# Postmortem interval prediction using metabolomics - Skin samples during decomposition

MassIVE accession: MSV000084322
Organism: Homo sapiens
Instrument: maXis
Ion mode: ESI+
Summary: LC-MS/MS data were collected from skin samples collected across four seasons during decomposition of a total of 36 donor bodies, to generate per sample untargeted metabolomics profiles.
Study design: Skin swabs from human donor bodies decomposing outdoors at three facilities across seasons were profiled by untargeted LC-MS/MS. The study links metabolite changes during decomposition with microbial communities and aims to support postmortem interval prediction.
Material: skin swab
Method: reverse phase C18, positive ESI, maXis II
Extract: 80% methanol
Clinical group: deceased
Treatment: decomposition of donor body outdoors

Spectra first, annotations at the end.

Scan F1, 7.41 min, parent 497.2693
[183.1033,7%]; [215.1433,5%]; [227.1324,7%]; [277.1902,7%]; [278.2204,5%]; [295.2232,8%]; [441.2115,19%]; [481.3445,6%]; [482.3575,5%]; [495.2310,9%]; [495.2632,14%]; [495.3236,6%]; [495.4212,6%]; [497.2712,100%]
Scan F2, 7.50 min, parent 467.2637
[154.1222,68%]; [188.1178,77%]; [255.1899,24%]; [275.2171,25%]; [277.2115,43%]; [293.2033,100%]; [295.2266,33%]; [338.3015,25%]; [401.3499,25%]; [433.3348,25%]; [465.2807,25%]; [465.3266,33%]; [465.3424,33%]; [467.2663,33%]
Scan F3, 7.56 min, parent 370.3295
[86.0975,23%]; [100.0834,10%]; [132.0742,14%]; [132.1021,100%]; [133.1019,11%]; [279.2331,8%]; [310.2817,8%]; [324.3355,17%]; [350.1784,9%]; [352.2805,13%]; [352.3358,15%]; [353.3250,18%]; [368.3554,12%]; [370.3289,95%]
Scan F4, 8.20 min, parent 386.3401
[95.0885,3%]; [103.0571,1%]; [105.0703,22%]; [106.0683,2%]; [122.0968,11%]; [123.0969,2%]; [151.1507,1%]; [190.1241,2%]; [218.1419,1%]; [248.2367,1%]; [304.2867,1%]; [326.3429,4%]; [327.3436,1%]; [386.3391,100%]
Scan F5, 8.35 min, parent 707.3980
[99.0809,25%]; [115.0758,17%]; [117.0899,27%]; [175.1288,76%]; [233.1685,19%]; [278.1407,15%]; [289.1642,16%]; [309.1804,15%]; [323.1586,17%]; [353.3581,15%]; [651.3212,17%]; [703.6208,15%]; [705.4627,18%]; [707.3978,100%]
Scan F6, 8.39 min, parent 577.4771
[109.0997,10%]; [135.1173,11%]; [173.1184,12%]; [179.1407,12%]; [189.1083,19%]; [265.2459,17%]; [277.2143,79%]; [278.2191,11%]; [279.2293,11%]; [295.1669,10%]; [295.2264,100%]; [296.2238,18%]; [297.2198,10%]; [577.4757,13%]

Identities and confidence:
F1 (497.2693): No confident match or formula.
F2 (467.2637): Not annotated.
F3 (370.3295): The ion is C22H44NO3+.
Assigned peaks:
- 370.3289 = precursor
- 133.1019 = C10H13+
- 132.1021 = C6H14NO2+
- 86.0975 = C5H12N+
F4 (386.3401): Likely formula C26H43NO ([M+H]+, ion C26H44NO+). Likely class: Fatty Acyls.
Assigned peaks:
- 386.3391 = precursor
- 248.2367 = C17H30N+
- 190.1241 = C12H16NO+
- 122.0968 = C8H12N+
- 105.0703 = C8H9+
F5 (707.3980): Best formula C41H48F2N8O as [M+H]+; not identified further.
Assigned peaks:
- 707.3978 = precursor
- 233.1685 = C16H22F+
- 99.0809 = C6H11O+
F6 (577.4771): The ion is C36H65O5+.
Assigned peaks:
- 297.2198 = C21H29O+
- 295.2264 = C18H31O3+
- 279.2293 = C18H31O2+
- 277.2143 = C18H29O2+
- 173.1184 = C9H17O3+
- 135.1173 = C10H15+
- 109.0997 = C8H13+
